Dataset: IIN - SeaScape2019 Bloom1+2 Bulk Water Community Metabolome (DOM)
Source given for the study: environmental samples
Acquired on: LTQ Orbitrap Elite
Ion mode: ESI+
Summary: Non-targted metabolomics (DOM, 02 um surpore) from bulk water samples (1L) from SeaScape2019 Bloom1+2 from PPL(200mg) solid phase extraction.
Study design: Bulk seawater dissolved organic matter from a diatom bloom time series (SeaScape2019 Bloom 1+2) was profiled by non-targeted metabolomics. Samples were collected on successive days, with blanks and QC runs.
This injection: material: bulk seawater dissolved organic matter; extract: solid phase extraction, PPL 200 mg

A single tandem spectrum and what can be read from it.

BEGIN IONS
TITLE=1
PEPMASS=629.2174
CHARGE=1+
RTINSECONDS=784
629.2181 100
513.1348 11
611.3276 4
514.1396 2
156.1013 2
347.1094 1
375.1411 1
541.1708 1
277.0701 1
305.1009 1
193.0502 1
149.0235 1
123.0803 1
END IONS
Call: Likely formula C30H38O13 ([M+Na]+, ion C30H38NaO13+).
Assigned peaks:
  123.0803 C8H11O+
  149.0235 C8H5O3+
  277.0701 C14H13O6+
  305.1009 C16H17O6+
  347.1094 C16H20NaO7+
  375.1411 C18H24NaO7+
  513.1348 C24H26NaO11+ (C6H12O2 lost)
  629.2181 precursor
